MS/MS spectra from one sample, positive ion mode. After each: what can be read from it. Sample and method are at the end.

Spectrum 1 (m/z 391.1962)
83.0493	8	C5H7O+
101.0597	18	C5H9O2+
111.0440	40	C6H7O2+
129.0546	25
147.0651	10	C6H11O4+
155.0703	38	C8H11O3+
173.0809	100	C8H13O4+
183.1016	7	C10H15O3+
201.1121	25	C10H17O4+ (loss of C8H14O5)
227.1277	5	C12H19O4+ (loss of C6H12O5)
245.1384	9	C12H21O5+ (loss of C6H10O4)
373.1858	30	C18H29O8+ (loss of H2O)
What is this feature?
C18H31O9+; most likely C18H30O9 as [M+H]+. No structure assigned. Observed at 403 s.

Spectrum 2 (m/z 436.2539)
83.0492	8	C5H7O+
87.0442	12	C4H7O2+
89.0598	12	C4H9O2+
99.0442	4	C5H7O2+
101.0598	26	C5H9O2+
111.0442	52	C6H7O2+
123.0800	4	C8H11O+
129.0547	60
133.0858	6	C6H13O3+
147.0653	46	C6H11O4+
153.0915	4	C9H13O2+
155.0706	20	C8H11O3+
169.0861	4	C9H13O3+
171.1017	4	C9H15O3+
173.0811	81	C8H13O4+
183.1018	17	C10H15O3+
201.1122	96	C10H17O4+
227.1281	4	C12H19O4+
245.1382	12	C12H21O5+ (loss of C8H17NO4)
291.1979	4
329.1601	9
355.1917	5
373.1867	100	C18H29O8+ (loss of C2H9NO)
383.1873	6
401.1596	6
401.2027	7
419.1612	8
419.2111	5
436.2531	11	C20H38NO9+ (precursor)
Annotation?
C20H38NO9+; most likely C20H34O9 as [M+NH4]+. No structure assigned. Observed at 403 s.

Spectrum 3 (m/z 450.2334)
83.0493	7	C5H7O+
89.0597	5	C4H9O2+
97.0285	6	C5H5O2+
99.0441	7	C5H7O2+
101.0598	30	C5H9O2+
111.0441	59	C6H7O2+
115.0391	25	C5H7O3+
125.0234	100	C6H5O3+
129.0547	63
132.0444	5
143.0340	55	C6H7O4+
143.0703	11	C7H11O3+
147.0652	48	C6H11O4+
161.0447	11	C6H9O5+
161.0809	13	C7H13O4+
169.0861	7	C9H13O3+
183.1017	12	C10H15O3+
197.0810	70	C10H13O4+
201.1122	43	C10H17O4+
215.0921	12	C10H15O5+
215.1277	19	C11H19O4+
235.0601	4	C12H11O5+
253.0709	20
297.1332	8
307.1181	6
325.1285	57
343.1391	34
415.1996	9
Annotation?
C20H36NO10+; most likely C20H32O10 as [M+NH4]+. No structure assigned. Observed at 405 s.

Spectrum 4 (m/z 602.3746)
81.0700	11	C6H9+
87.0442	17	C4H7O2+
89.0598	100	C4H9O2+
99.0441	100	C5H7O2+
99.0804	23	C6H11O+
117.0546	6	C5H9O3+
131.0703	5	C6H11O3+
133.0859	74	C6H13O3+
143.1067	7	C8H15O2+
177.1121	16	C8H17O4+
239.1488	4	C10H23O6+
303.1804	8	C15H27O6+
347.2065	9
391.2328	6
585.3482	7	C27H53O13+ (loss of NH3)
Annotation?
C27H56NO13+; most likely C27H52O13 as [M+NH4]+. No structure assigned. Observed at 407 s.

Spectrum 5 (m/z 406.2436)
81.0700	5	C6H9+
107.0855	4	C8H11+
109.1012	17	C8H13+
111.0440	7	C6H7O2+
129.0546	6
147.0652	4	C6H11O4+
153.0910	100	C9H13O2+
201.1120	5	C10H17O4+
371.2068	22	C19H31O7+ (loss of H2O + NH3)
What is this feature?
C19H36NO8+; most likely C19H32O8 as [M+NH4]+. No structure assigned. Observed at 407 s.

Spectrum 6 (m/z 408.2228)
83.0493	6	C5H7O+
101.0597	13	C5H9O2+
111.0441	37	C6H7O2+
129.0546	23
147.0652	7	C6H11O4+
155.0703	29	C8H11O3+
173.0809	100	C8H13O4+
183.1017	6	C10H15O3+
187.0965	4	C9H15O4+
201.1121	28	C10H17O4+
227.1277	5	C12H19O4+ (loss of C6H15NO5)
245.1385	13	C12H21O5+ (loss of C6H13NO4)
373.1859	65	C18H29O8+ (loss of H2O + NH3)
Which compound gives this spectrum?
C18H34NO9+; most likely C18H30O9 as [M+NH4]+. No structure assigned. Observed at 408 s.
Chance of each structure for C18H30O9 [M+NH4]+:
- 0.13 O=C(O)CCCCC(=O)OCCCCOC(=O)CCCCC(=O)OCCO (in silico)
- 0.87 something else

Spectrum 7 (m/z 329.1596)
83.0493	15	C5H7O+
101.0597	65	C5H9O2+
107.0856	4	C8H11+
111.0441	100	C6H7O2+
119.0855	4	C9H11+
120.0889	10
129.0546	95
147.0652	51	C6H11O4+ (loss of C10H14O3)
148.0838	5
153.0911	4	C9H13O2+ (loss of C7H12O5)
167.1022	6
170.1176	20
183.1017	26	C10H15O3+ (loss of C6H10O4)
201.1122	92	C10H17O4+ (loss of C6H8O3)
312.2171	8
Which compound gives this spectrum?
The ion is C16H25O7+. Observed at 409 s.
Chance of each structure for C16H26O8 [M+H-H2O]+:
- 0.16 6-[4-(5-carboxypentanoyloxy)butoxy]-6-oxohexanoic acid, O=C(O)CCCCC(=O)OCCCCOC(=O)CCCCC(=O)O
- 0.12 6-[3-(5-carboxypentanoyloxy)butoxy]-6-oxohexanoic acid, CC(CCOC(=O)CCCCC(=O)O)OC(=O)CCCCC(=O)O
- 0.12 CC(COC(=O)CCCCC(=O)O)COC(=O)CCCCC(=O)O
- 0.60 something else

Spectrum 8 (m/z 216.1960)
79.0544	6	C6H7+ (loss of C6H19NO2)
81.0700	33	C6H9+ (loss of C6H17NO2)
83.0857	46	C6H11+ (loss of C6H15NO2)
85.0649	5	C5H9O+ (loss of C7H17NO)
86.0601	4	C4H8NO+ (loss of C8H18O)
93.0699	15	C7H9+ (loss of C5H17NO2)
95.0855	21	C7H11+ (loss of C5H15NO2)
97.0648	17	C6H9O+ (loss of C6H17NO)
97.1012	38	C7H13+ (loss of C5H13NO2)
100.0757	7	C5H10NO+ (loss of C7H16O)
107.0855	34	C8H11+ (loss of C4H15NO2)
109.1012	10	C8H13+ (loss of C4H13NO2)
111.0805	18	C7H11O+ (loss of C5H15NO)
114.0914	7	C6H12NO+ (loss of C6H14O)
115.0754	4	C6H11O2+ (loss of C6H15N)
121.1012	28	C9H13+ (loss of C3H13NO2)
123.1168	8	C9H15+ (loss of C3H11NO2)
125.0961	16
135.1168	11	C10H15+ (loss of C2H11NO2)
139.1118	7	C9H15O+ (loss of C3H11NO)
163.1482	100	C12H19+ (loss of 2 H2O + NH3)
181.1587	49	C12H21O+ (loss of H2O + NH3)
198.1852	24	C12H24NO+ (loss of H2O)
199.1693	4	C12H23O2+ (loss of NH3)
216.1956	9	C12H26NO2+ (precursor)
What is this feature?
The ion is C12H26NO2+. Observed at 409 s.

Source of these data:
Source given for the study: environmental samples
Instrument: Q Exactive
Preparation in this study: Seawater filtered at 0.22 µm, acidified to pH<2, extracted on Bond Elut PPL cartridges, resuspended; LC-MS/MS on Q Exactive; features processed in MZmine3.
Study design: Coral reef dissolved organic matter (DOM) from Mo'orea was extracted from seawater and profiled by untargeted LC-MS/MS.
Material: seawater DOM (PPL extract)
Method: Q Exactive LC-MS/MS, PPL extract
Setting: coral reef, Mo'orea
Title: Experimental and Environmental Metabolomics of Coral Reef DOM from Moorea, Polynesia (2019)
